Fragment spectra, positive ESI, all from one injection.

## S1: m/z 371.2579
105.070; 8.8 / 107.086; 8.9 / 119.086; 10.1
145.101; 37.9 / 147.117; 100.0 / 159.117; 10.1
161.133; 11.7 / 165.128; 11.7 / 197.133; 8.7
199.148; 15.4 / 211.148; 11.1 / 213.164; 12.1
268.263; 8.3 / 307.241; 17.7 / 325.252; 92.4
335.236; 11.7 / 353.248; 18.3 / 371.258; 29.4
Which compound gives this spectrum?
Composition C24H35O3+; not identified further. Likely class: Steroids and steroid derivatives. It comes off at 289 s.
Peak formulas, by exact mass: m/z 105.070 C8H9+ | m/z 107.086 C8H11+ | m/z 119.086 C9H11+ | m/z 145.101 C11H13+ | m/z 147.117 C11H15+ | m/z 159.117 C12H15+ | m/z 161.133 C12H17+ | m/z 165.128 C11H17O+ | m/z 197.133 C15H17+ | m/z 199.148 C15H19+ | m/z 211.148 C16H19+ | m/z 213.164 C16H21+ | m/z 307.241 C23H31+ (CH2O2 + H2O lost) | m/z 325.252 C23H33O+ (CH2O2 lost) | m/z 335.236 C24H31O+ (2 H2O lost) | m/z 353.248 C24H33O2+ (H2O lost) | m/z 371.258 C24H35O3+ precursor

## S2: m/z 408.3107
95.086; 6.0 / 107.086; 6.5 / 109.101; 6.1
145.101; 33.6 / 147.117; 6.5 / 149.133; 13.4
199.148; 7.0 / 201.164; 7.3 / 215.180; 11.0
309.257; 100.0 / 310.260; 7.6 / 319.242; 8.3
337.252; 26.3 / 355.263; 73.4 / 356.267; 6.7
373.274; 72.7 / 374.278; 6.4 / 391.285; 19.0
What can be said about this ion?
Tentative: 12-Ketolithocholic acid (C24H38O4, [M+NH4]+), CC(CCC(=O)O)C1CCC2C3CCC4CC(O)CCC4(C)C3CC(=O)C12C, or a close isomer. It comes off at 284 s.
Peak formulas, by exact mass: m/z 95.086 C7H11+ | m/z 107.086 C8H11+ | m/z 109.101 C8H13+ | m/z 145.101 C11H13+ | m/z 147.117 C11H15+ | m/z 149.133 C11H17+ | m/z 199.148 C15H19+ | m/z 201.164 C15H21+ | m/z 215.180 C16H23+ | m/z 309.257 C23H33+ (CH9NO4 lost) | m/z 337.252 C24H33O+ (H9NO3 lost) | m/z 355.263 C24H35O2+ (2 H2O + NH3 lost) | m/z 373.274 C24H37O3+ (H2O + NH3 lost) | m/z 391.285 C24H39O4+ (NH3 lost)

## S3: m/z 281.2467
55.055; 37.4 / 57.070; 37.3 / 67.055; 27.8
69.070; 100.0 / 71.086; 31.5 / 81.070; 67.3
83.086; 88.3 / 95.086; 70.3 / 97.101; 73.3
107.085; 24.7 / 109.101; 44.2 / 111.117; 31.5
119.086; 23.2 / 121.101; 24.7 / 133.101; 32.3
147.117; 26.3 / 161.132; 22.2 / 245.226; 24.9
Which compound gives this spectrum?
Composition C18H33O2+; not identified further. Likely class: Fatty Acyls. It comes off at 298 s.
Peak formulas, by exact mass: m/z 55.055 C4H7+ | m/z 57.070 C4H9+ | m/z 67.055 C5H7+ | m/z 69.070 C5H9+ | m/z 71.086 C5H11+ | m/z 81.070 C6H9+ | m/z 83.086 C6H11+ | m/z 95.086 C7H11+ | m/z 97.101 C7H13+ | m/z 107.085 C8H11+ | m/z 109.101 C8H13+ | m/z 111.117 C8H15+ | m/z 119.086 C9H11+ | m/z 147.117 C11H15+ | m/z 245.226 C18H29+ (2 H2O lost)

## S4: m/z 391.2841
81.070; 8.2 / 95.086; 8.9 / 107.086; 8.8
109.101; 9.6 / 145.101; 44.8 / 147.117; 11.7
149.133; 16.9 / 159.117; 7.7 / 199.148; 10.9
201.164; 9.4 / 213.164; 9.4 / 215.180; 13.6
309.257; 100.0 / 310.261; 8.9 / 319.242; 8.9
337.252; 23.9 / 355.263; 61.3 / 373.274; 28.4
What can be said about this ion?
Putatively 12-Ketolithocholic acid (C24H38O4, [M+H]+): C1CC2C3CCC4CC(O)CCC4(C)C3CC(=O)C2(C)C1C(C)CCC(=O)O May be an in-source fragment of S2. It comes off at 286 s.
Peak formulas, by exact mass: m/z 81.070 C6H9+ | m/z 95.086 C7H11+ | m/z 107.086 C8H11+ | m/z 109.101 C8H13+ | m/z 145.101 C11H13+ | m/z 147.117 C11H15+ | m/z 149.133 C11H17+ | m/z 159.117 C12H15+ | m/z 199.148 C15H19+ | m/z 201.164 C15H21+ | m/z 213.164 C16H21+ | m/z 215.180 C16H23+ | m/z 309.257 C23H33+ (CH6O4 lost) | m/z 319.242 C24H31+ (H8O4 lost) | m/z 337.252 C24H33O+ (3 H2O lost) | m/z 355.263 C24H35O2+ (2 H2O lost) | m/z 373.274 C24H37O3+ (H2O lost)

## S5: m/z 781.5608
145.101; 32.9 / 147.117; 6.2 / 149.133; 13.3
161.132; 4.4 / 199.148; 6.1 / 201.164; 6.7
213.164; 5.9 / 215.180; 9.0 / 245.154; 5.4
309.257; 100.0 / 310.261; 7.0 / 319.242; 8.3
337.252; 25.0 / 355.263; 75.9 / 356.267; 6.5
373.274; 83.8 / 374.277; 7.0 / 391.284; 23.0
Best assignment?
Composition C48H77O8+; not identified further. It comes off at 284 s.
Peak formulas, by exact mass: m/z 145.101 C11H13+ | m/z 147.117 C11H15+ | m/z 149.133 C11H17+ | m/z 161.132 C12H17+ | m/z 199.148 C15H19+ | m/z 201.164 C15H21+ | m/z 213.164 C16H21+ | m/z 215.180 C16H23+ | m/z 245.154 C16H21O2+ | m/z 309.257 C23H33+ | m/z 319.242 C24H31+ | m/z 337.252 C24H33O+ | m/z 355.263 C24H35O2+ | m/z 373.274 C24H37O3+ | m/z 391.284 C24H39O4+

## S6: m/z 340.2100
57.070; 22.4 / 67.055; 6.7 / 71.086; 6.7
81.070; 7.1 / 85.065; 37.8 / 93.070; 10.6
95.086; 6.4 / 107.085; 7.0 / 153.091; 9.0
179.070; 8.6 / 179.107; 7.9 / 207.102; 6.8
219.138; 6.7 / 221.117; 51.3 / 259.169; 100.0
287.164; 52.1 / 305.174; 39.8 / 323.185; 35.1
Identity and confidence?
C18H30NO5+; most likely C18H26O5 as [M+NH4]+. No structure assigned. It comes off at 293 s.
Peak formulas, by exact mass: m/z 57.070 C4H9+ | m/z 67.055 C5H7+ | m/z 71.086 C5H11+ | m/z 81.070 C6H9+ | m/z 85.065 C5H9O+ | m/z 93.070 C7H9+ | m/z 95.086 C7H11+ | m/z 107.085 C8H11+ | m/z 153.091 C9H13O2+ | m/z 179.070 C10H11O3+ | m/z 179.107 C11H15O2+ | m/z 207.102 C12H15O3+ | m/z 219.138 C14H19O2+ | m/z 221.117 C13H17O3+ | m/z 259.169 C17H23O2+ (CH7NO3 lost) | m/z 287.164 C18H23O3+ (2 H2O + NH3 lost) | m/z 305.174 C18H25O4+ (H2O + NH3 lost) | m/z 323.185 C18H27O5+ (NH3 lost)

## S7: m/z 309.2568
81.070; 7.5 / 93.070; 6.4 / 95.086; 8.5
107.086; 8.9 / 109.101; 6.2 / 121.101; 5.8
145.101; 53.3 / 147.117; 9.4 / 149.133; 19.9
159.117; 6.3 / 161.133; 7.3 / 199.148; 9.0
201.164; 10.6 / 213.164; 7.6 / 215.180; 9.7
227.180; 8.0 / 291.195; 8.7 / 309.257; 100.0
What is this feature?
Composition C23H33+; not identified further. May be an in-source fragment. It comes off at 284 s.
Peak formulas, by exact mass: m/z 81.070 C6H9+ | m/z 93.070 C7H9+ | m/z 95.086 C7H11+ | m/z 107.086 C8H11+ | m/z 109.101 C8H13+ | m/z 145.101 C11H13+ | m/z 147.117 C11H15+ | m/z 149.133 C11H17+ | m/z 159.117 C12H15+ | m/z 161.133 C12H17+ | m/z 199.148 C15H19+ | m/z 201.164 C15H21+ | m/z 213.164 C16H21+ (C7H12 lost) | m/z 215.180 C16H23+ (C7H10 lost) | m/z 227.180 C17H23+ (C6H10 lost) | m/z 309.257 C23H33+ precursor

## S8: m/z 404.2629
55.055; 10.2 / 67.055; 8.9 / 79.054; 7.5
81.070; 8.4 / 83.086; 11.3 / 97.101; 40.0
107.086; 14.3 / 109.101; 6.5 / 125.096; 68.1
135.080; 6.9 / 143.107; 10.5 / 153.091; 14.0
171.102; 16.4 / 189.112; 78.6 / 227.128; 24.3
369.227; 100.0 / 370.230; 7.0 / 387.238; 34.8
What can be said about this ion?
C20H38NO7+; most likely C20H34O7 as [M+NH4]+. No structure assigned. It comes off at 293 s.
Peak formulas, by exact mass: m/z 55.055 C4H7+ | m/z 67.055 C5H7+ | m/z 79.054 C6H7+ | m/z 81.070 C6H9+ | m/z 83.086 C6H11+ | m/z 97.101 C7H13+ | m/z 107.086 C8H11+ | m/z 109.101 C8H13+ | m/z 135.080 C9H11O+ | m/z 143.107 C8H15O2+ | m/z 153.091 C9H13O2+ | m/z 171.102 C9H15O3+ | m/z 189.112 C9H17O4+ | m/z 227.128 C12H19O4+ | m/z 369.227 C20H33O6+ (H2O + NH3 lost) | m/z 387.238 C20H35O7+ (NH3 lost)

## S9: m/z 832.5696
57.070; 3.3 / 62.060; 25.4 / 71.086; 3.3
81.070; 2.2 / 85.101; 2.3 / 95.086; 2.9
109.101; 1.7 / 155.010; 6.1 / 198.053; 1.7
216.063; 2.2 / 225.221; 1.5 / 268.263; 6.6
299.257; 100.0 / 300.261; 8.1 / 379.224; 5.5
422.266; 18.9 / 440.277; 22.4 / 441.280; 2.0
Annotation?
No annotation. It comes off at 297 s.

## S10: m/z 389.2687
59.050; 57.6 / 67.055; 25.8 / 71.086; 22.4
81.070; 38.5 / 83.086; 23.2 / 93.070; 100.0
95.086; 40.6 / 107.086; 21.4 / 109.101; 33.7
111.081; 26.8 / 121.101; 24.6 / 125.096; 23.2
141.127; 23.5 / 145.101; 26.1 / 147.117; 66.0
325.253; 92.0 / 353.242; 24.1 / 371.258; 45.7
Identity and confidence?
Composition C24H37O4+; not identified further. It comes off at 293 s.
Peak formulas, by exact mass: m/z 59.050 C3H7O+ | m/z 67.055 C5H7+ | m/z 71.086 C5H11+ | m/z 81.070 C6H9+ | m/z 83.086 C6H11+ | m/z 93.070 C7H9+ | m/z 95.086 C7H11+ | m/z 107.086 C8H11+ | m/z 109.101 C8H13+ | m/z 111.081 C7H11O+ | m/z 141.127 C9H17O+ | m/z 145.101 C11H13+ | m/z 147.117 C11H15+ | m/z 325.253 C23H33O+ (CH2O2 + H2O lost) | m/z 371.258 C24H35O3+ (H2O lost)

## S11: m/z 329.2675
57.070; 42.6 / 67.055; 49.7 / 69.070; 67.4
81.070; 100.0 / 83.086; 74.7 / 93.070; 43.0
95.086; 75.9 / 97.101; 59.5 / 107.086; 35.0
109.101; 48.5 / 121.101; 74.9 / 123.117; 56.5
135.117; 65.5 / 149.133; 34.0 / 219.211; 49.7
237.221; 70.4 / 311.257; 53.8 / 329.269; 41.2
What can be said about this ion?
[M+H]+ of MG 16:1, C19H36O4. It comes off at 292 s.
Peak formulas, by exact mass: m/z 57.070 C4H9+ | m/z 67.055 C5H7+ | m/z 69.070 C5H9+ | m/z 81.070 C6H9+ | m/z 83.086 C6H11+ | m/z 93.070 C7H9+ | m/z 95.086 C7H11+ | m/z 97.101 C7H13+ | m/z 107.086 C8H11+ | m/z 109.101 C8H13+ | m/z 123.117 C9H15+ | m/z 149.133 C11H17+ | m/z 219.211 C16H27+ | m/z 237.221 C16H29O+ (C3H8O3 lost) | m/z 311.257 C19H35O3+ (H2O lost) | m/z 329.269 C19H37O4+ precursor

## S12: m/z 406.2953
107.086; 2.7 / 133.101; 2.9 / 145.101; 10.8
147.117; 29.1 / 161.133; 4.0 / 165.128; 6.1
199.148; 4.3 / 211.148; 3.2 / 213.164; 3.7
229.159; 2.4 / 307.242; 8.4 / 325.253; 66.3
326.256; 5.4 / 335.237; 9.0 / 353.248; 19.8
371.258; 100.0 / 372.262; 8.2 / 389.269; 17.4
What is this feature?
Composition C24H40NO4+; not identified further. It comes off at 289 s.
Peak formulas, by exact mass: m/z 145.101 C11H13+ | m/z 147.117 C11H15+ | m/z 165.128 C11H17O+ | m/z 199.148 C15H19+ | m/z 307.242 C23H31+ (CH9NO4 lost) | m/z 325.253 C23H33O+ (CH7NO3 lost) | m/z 335.237 C24H31O+ (H9NO3 lost) | m/z 353.248 C24H33O2+ (2 H2O + NH3 lost) | m/z 371.258 C24H35O3+ (H2O + NH3 lost) | m/z 389.269 C24H37O4+ (NH3 lost)

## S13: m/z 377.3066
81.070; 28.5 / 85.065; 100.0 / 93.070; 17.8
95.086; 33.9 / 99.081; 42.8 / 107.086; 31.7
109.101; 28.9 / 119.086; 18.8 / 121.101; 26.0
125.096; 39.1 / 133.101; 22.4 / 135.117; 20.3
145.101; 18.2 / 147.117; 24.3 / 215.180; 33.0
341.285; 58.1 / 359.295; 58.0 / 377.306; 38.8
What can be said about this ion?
Composition C24H41O3+; not identified further. It comes off at 284 s.
Chance of each structure for C24H40O3 [M+H]+: 15% CC(CCCO)C1CCC2=C3CCC4CC(O)CCC4(C)C3CC(O)C21C | 85% other
Peak formulas, by exact mass: m/z 81.070 C6H9+ | m/z 85.065 C5H9O+ | m/z 93.070 C7H9+ | m/z 95.086 C7H11+ | m/z 99.081 C6H11O+ | m/z 107.086 C8H11+ | m/z 109.101 C8H13+ | m/z 119.086 C9H11+ | m/z 145.101 C11H13+ | m/z 147.117 C11H15+ | m/z 215.180 C16H23+ | m/z 341.285 C24H37O+ (2 H2O lost) | m/z 359.295 C24H39O2+ (H2O lost) | m/z 377.306 C24H41O3+ precursor

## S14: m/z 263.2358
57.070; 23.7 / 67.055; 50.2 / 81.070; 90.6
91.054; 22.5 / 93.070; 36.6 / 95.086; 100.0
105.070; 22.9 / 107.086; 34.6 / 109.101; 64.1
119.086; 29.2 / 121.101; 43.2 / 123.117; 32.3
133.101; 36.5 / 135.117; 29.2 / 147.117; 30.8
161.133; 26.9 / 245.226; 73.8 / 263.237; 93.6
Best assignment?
Composition C18H31O+; not identified further. It comes off at 299 s.
Peak formulas, by exact mass: m/z 57.070 C4H9+ | m/z 67.055 C5H7+ | m/z 81.070 C6H9+ | m/z 91.054 C7H7+ | m/z 93.070 C7H9+ | m/z 95.086 C7H11+ | m/z 105.070 C8H9+ | m/z 107.086 C8H11+ | m/z 109.101 C8H13+ | m/z 119.086 C9H11+ | m/z 123.117 C9H15+ | m/z 147.117 C11H15+ | m/z 161.133 C12H17+ | m/z 245.226 C18H29+ (H2O lost) | m/z 263.237 C18H31O+ precursor

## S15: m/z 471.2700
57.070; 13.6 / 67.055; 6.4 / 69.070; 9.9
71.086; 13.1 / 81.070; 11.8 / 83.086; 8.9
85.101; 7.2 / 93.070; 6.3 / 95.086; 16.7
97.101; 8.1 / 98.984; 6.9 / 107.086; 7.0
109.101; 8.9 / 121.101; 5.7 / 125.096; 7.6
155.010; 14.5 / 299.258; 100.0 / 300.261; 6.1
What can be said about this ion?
[M+H]+ of LPG 15:0, C21H43O9P. It comes off at 299 s.
Peak formulas, by exact mass: m/z 57.070 C4H9+ | m/z 67.055 C5H7+ | m/z 69.070 C5H9+ | m/z 71.086 C5H11+ | m/z 81.070 C6H9+ | m/z 83.086 C6H11+ | m/z 85.101 C6H13+ | m/z 93.070 C7H9+ | m/z 95.086 C7H11+ | m/z 97.101 C7H13+ | m/z 98.984 H4O4P+ | m/z 107.086 C8H11+ | m/z 109.101 C8H13+ | m/z 155.010 C3H8O5P+ | m/z 299.258 C18H35O3+

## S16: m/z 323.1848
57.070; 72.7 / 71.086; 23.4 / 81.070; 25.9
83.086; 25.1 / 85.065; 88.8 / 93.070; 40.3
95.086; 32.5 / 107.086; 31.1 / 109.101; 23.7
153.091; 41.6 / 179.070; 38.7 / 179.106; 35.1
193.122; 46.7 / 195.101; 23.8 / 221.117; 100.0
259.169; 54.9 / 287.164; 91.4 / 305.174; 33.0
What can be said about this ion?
Composition C18H27O5+; not identified further. Another ion of the same compound would help confirm this. It comes off at 292 s.
Peak formulas, by exact mass: m/z 57.070 C4H9+ | m/z 71.086 C5H11+ | m/z 81.070 C6H9+ | m/z 83.086 C6H11+ | m/z 85.065 C5H9O+ | m/z 93.070 C7H9+ | m/z 95.086 C7H11+ | m/z 107.086 C8H11+ | m/z 109.101 C8H13+ | m/z 153.091 C9H13O2+ | m/z 179.070 C10H11O3+ | m/z 179.106 C11H15O2+ | m/z 193.122 C12H17O2+ | m/z 195.101 C11H15O3+ | m/z 221.117 C13H17O3+ | m/z 259.169 C17H23O2+ (CH2O2 + H2O lost) | m/z 287.164 C18H23O3+ (2 H2O lost) | m/z 305.174 C18H25O4+ (H2O lost)

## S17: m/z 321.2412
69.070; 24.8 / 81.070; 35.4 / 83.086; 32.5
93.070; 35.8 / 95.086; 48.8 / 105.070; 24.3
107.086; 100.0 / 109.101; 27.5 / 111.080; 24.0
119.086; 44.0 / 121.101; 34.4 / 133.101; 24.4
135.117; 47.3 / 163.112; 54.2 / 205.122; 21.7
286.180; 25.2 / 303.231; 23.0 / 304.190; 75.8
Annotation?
Composition C20H33O3+; not identified further. It comes off at 285 s.
Peak formulas, by exact mass: m/z 69.070 C5H9+ | m/z 81.070 C6H9+ | m/z 83.086 C6H11+ | m/z 93.070 C7H9+ | m/z 95.086 C7H11+ | m/z 105.070 C8H9+ | m/z 107.086 C8H11+ | m/z 109.101 C8H13+ | m/z 111.080 C7H11O+ | m/z 119.086 C9H11+ | m/z 163.112 C11H15O+ | m/z 205.122 C13H17O2+ | m/z 303.231 C20H31O2+ (H2O lost)

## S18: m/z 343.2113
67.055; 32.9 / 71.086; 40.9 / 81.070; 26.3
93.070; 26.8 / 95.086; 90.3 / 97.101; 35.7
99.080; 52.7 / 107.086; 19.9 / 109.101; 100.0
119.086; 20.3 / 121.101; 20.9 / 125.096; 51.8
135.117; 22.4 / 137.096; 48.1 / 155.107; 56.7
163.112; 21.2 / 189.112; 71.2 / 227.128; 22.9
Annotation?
Composition C18H31O6+; not identified further. It comes off at 292 s.
Peak formulas, by exact mass: m/z 67.055 C5H7+ | m/z 71.086 C5H11+ | m/z 81.070 C6H9+ | m/z 93.070 C7H9+ | m/z 95.086 C7H11+ | m/z 97.101 C7H13+ | m/z 99.080 C6H11O+ | m/z 107.086 C8H11+ | m/z 109.101 C8H13+ | m/z 119.086 C9H11+ | m/z 137.096 C9H13O+ | m/z 155.107 C9H15O2+ | m/z 163.112 C11H15O+ | m/z 189.112 C9H17O4+ | m/z 227.128 C12H19O4+

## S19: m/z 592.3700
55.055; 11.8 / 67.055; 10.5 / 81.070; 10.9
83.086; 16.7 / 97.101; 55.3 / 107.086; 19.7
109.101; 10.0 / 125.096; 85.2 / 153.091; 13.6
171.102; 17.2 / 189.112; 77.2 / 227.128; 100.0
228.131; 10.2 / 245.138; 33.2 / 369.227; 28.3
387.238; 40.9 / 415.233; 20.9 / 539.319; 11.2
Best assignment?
C29H54NO11+; most likely C29H50O11 as [M+NH4]+. No structure assigned. It comes off at 287 s.
Peak formulas, by exact mass: m/z 55.055 C4H7+ | m/z 67.055 C5H7+ | m/z 81.070 C6H9+ | m/z 83.086 C6H11+ | m/z 97.101 C7H13+ | m/z 107.086 C8H11+ | m/z 109.101 C8H13+ | m/z 153.091 C9H13O2+ | m/z 171.102 C9H15O3+ | m/z 189.112 C9H17O4+ | m/z 227.128 C12H19O4+ | m/z 245.138 C12H21O5+ | m/z 369.227 C20H33O6+ | m/z 387.238 C20H35O7+ | m/z 415.233 C21H35O8+ | m/z 539.319 C29H47O9+ (2 H2O + NH3 lost)

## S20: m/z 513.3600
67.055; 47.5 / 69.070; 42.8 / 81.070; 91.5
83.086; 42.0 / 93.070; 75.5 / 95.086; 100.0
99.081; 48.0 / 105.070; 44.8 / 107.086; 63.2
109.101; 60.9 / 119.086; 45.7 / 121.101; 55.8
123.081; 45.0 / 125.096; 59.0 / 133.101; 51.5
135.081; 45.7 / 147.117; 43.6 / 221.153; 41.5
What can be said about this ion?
Best ion formula, uncertain: C32H49O5+. Another ion of the same compound would help confirm this. It comes off at 282 s.
Peak formulas, by exact mass: m/z 67.055 C5H7+ | m/z 69.070 C5H9+ | m/z 81.070 C6H9+ | m/z 83.086 C6H11+ | m/z 93.070 C7H9+ | m/z 95.086 C7H11+ | m/z 99.081 C6H11O+ | m/z 105.070 C8H9+ | m/z 107.086 C8H11+ | m/z 109.101 C8H13+ | m/z 119.086 C9H11+ | m/z 135.081 C9H11O+ | m/z 147.117 C11H15+ | m/z 221.153 C14H21O2+

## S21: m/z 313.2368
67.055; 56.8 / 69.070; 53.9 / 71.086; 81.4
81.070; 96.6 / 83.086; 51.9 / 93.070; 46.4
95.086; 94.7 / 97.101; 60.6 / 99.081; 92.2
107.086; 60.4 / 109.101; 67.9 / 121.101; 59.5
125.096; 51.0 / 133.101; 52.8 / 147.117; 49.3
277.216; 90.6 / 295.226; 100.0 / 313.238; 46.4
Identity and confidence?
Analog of FA 18:3;O; mass difference +18.0106, +H2O. 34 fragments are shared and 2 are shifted. That gives C18H33O4+. Reads as water added: a hydrated form, or a less dehydrated ion of the same compound. Treat the relationship as a lead only. It comes off at 292 s.
Peak formulas, by exact mass: m/z 67.055 C5H7+ | m/z 69.070 C5H9+ | m/z 71.086 C5H11+ | m/z 81.070 C6H9+ | m/z 83.086 C6H11+ | m/z 93.070 C7H9+ | m/z 95.086 C7H11+ | m/z 97.101 C7H13+ | m/z 99.081 C6H11O+ | m/z 107.086 C8H11+ | m/z 109.101 C8H13+ | m/z 147.117 C11H15+ | m/z 277.216 C18H29O2+ (2 H2O lost) | m/z 295.226 C18H31O3+ (H2O lost) | m/z 313.238 C18H33O4+ precursor

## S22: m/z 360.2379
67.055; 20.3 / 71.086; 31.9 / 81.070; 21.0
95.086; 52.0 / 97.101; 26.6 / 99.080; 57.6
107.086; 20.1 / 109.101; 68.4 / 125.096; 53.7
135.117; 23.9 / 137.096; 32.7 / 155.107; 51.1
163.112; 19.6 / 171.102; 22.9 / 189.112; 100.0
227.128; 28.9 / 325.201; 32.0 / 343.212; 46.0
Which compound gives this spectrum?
C18H34NO6+; most likely C18H30O6 as [M+NH4]+. No structure assigned. It comes off at 293 s.
Peak formulas, by exact mass: m/z 67.055 C5H7+ | m/z 71.086 C5H11+ | m/z 81.070 C6H9+ | m/z 95.086 C7H11+ | m/z 97.101 C7H13+ | m/z 99.080 C6H11O+ | m/z 107.086 C8H11+ | m/z 109.101 C8H13+ | m/z 137.096 C9H13O+ | m/z 155.107 C9H15O2+ | m/z 163.112 C11H15O+ | m/z 171.102 C9H15O3+ | m/z 189.112 C9H17O4+ | m/z 227.128 C12H19O4+ | m/z 325.201 C18H29O5+ (H2O + NH3 lost) | m/z 343.212 C18H31O6+ (NH3 lost)

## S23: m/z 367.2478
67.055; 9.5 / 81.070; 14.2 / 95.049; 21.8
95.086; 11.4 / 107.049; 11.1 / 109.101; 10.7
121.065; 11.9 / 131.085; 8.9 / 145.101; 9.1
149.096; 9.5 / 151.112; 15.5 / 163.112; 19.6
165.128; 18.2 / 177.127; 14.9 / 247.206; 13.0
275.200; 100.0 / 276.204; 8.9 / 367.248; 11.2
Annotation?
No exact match. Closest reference: FA 18:2;O3 ([M+H-H2O]+ 311.2217), shifted by +56.0262 (+C3H4O). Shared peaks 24, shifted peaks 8. That gives C21H35O5+. The scaffold is a hypothesis. It comes off at 290 s.
Peak formulas, by exact mass: m/z 67.055 C5H7+ | m/z 81.070 C6H9+ | m/z 95.049 C6H7O+ | m/z 95.086 C7H11+ | m/z 109.101 C8H13+ | m/z 131.085 C10H11+ | m/z 145.101 C11H13+ | m/z 149.096 C10H13O+ | m/z 151.112 C10H15O+ | m/z 163.112 C11H15O+ | m/z 165.128 C11H17O+ | m/z 177.127 C12H17O+ | m/z 275.200 C18H27O2+ (C3H8O3 lost) | m/z 367.248 C21H35O5+ precursor

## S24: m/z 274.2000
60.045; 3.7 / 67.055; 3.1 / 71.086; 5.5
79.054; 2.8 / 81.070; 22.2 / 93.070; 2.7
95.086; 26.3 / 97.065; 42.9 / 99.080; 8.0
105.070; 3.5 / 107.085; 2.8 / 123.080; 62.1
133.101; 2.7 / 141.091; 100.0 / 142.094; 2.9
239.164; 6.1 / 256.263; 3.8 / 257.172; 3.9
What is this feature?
C14H28NO4+; most likely C14H24O4 as [M+NH4]+. No structure assigned. It comes off at 282 s.
Peak formulas, by exact mass: m/z 71.086 C5H11+ | m/z 81.070 C6H9+ | m/z 95.086 C7H11+ | m/z 97.065 C6H9O+ | m/z 99.080 C6H11O+ | m/z 141.091 C8H13O2+ | m/z 239.164 C14H23O3+ (H2O + NH3 lost)

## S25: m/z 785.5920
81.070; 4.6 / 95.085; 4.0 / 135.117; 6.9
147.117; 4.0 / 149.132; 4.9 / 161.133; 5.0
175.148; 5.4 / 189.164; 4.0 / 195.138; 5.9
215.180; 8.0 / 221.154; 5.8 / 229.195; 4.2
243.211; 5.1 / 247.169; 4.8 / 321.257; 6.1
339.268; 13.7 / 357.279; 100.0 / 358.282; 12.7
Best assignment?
Composition C48H81O8+; not identified further. It comes off at 297 s.
Chance of each structure for C24H40O4 [2M+H]+: 30% Deoxycholic acid, CC(CCC(=O)O)C1CCC2C3CCC4CC(O)CCC4(C)C3CC(O)C12C | 13% ChenoDeoxyCholic acid, CC(CCC(=O)O)C1CCC2C3C(O)CC4CC(O)CCC4(C)C3CCC12C | 5% Hyodeoxycholic acid, CC(CCC(=O)O)C1CCC2C3CC(O)C4CC(O)CCC4(C)C3CCC12C | 4% CC(CCC(=O)O)C1CCC2C3CCC4CC(O)CCC4(C)C3C(O)CC12C | 3% 1beta,3alpha-Dihydroxy-5beta-cholan-24-oic Acid, CC(CCC(=O)O)C1CCC2C3CCC4CC(O)CC(O)C4(C)C3CCC12C | 45% other
Peak formulas, by exact mass: m/z 81.070 C6H9+ | m/z 147.117 C11H15+ | m/z 149.132 C11H17+ | m/z 161.133 C12H17+ | m/z 175.148 C13H19+ | m/z 195.138 C12H19O2+ | m/z 215.180 C16H23+ | m/z 221.154 C14H21O2+ | m/z 229.195 C17H25+ | m/z 243.211 C18H27+ | m/z 247.169 C16H23O2+ | m/z 321.257 C24H33+ | m/z 339.268 C24H35O+ | m/z 357.279 C24H37O2+

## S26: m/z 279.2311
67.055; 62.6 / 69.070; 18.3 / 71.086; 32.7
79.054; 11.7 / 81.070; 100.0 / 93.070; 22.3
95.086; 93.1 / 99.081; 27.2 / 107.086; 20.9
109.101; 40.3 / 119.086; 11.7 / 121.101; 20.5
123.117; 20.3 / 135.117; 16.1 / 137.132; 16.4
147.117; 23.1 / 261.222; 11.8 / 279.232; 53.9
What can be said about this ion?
Composition C18H31O2+; not identified further. It comes off at 283 s.
Peak formulas, by exact mass: m/z 67.055 C5H7+ | m/z 69.070 C5H9+ | m/z 71.086 C5H11+ | m/z 79.054 C6H7+ | m/z 81.070 C6H9+ | m/z 93.070 C7H9+ | m/z 95.086 C7H11+ | m/z 99.081 C6H11O+ | m/z 107.086 C8H11+ | m/z 109.101 C8H13+ | m/z 119.086 C9H11+ | m/z 123.117 C9H15+ | m/z 137.132 C10H17+ | m/z 147.117 C11H15+ | m/z 261.222 C18H29O+ (H2O lost) | m/z 279.232 C18H31O2+ precursor

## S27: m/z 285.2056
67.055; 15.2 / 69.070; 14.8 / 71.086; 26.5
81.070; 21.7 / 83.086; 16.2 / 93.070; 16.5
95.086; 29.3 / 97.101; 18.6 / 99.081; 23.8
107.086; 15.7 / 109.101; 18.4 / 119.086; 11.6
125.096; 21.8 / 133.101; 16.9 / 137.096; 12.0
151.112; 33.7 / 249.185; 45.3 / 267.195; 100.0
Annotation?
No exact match. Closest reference: FA 18:2;O3 ([M+H-H2O]+ 311.2217), shifted by -26.0157 (-C2H2). 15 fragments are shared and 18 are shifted. That gives C16H29O4+. The formula is firmer than the structure. It comes off at 281 s.
Peak formulas, by exact mass: m/z 67.055 C5H7+ | m/z 69.070 C5H9+ | m/z 71.086 C5H11+ | m/z 81.070 C6H9+ | m/z 83.086 C6H11+ | m/z 93.070 C7H9+ | m/z 95.086 C7H11+ | m/z 97.101 C7H13+ | m/z 99.081 C6H11O+ | m/z 107.086 C8H11+ | m/z 109.101 C8H13+ | m/z 119.086 C9H11+ | m/z 137.096 C9H13O+ | m/z 151.112 C10H15O+ | m/z 249.185 C16H25O2+ (2 H2O lost) | m/z 267.195 C16H27O3+ (H2O lost)

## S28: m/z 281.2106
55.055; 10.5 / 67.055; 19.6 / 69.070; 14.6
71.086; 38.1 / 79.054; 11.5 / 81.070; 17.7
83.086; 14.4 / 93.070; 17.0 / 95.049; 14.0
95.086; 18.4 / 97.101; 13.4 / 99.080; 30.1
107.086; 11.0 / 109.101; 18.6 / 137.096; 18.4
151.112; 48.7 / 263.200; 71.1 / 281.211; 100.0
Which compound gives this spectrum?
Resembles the [M+H-2H2O]+ spectrum of FA 18:2;O3 (m/z 293.2111); the precursor differs by -C. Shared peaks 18, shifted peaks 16. Ion formula C17H29O3+. The link is tentative. It comes off at 294 s.
Peak formulas, by exact mass: m/z 55.055 C4H7+ | m/z 67.055 C5H7+ | m/z 69.070 C5H9+ | m/z 71.086 C5H11+ | m/z 79.054 C6H7+ | m/z 81.070 C6H9+ | m/z 83.086 C6H11+ | m/z 93.070 C7H9+ | m/z 95.049 C6H7O+ | m/z 95.086 C7H11+ | m/z 97.101 C7H13+ | m/z 107.086 C8H11+ | m/z 109.101 C8H13+ | m/z 137.096 C9H13O+ | m/z 151.112 C10H15O+ | m/z 263.200 C17H27O2+ (H2O lost) | m/z 281.211 C17H29O3+ precursor

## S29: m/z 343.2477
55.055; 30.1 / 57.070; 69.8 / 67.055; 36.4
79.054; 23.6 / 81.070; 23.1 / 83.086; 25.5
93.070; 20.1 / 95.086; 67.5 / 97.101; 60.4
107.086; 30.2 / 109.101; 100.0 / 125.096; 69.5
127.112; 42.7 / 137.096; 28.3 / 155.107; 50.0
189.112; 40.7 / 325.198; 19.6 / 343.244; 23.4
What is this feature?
Level 3: related to FA 18:2;O, with +CH2O2 (+46.0055 Da). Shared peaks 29, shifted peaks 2. Ion C19H35O5+, neutral C19H34O5. Treat the relationship as a lead only. It comes off at 296 s.
Peak formulas, by exact mass: m/z 55.055 C4H7+ | m/z 57.070 C4H9+ | m/z 67.055 C5H7+ | m/z 79.054 C6H7+ | m/z 81.070 C6H9+ | m/z 83.086 C6H11+ | m/z 93.070 C7H9+ | m/z 95.086 C7H11+ | m/z 97.101 C7H13+ | m/z 107.086 C8H11+ | m/z 109.101 C8H13+ | m/z 155.107 C9H15O2+ | m/z 189.112 C9H17O4+

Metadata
Sample origin: Homo sapiens
Mass spectrometer: Q Exactive
Study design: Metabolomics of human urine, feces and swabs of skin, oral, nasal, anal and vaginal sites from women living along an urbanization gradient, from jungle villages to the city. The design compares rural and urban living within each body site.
Clinical group: healthy
Method: C18 positive ESI, Q Exactive
Extract: ethanol-water (9:1)
Material: feces
Dataset: Amerindians UrbanizationGradient
Repository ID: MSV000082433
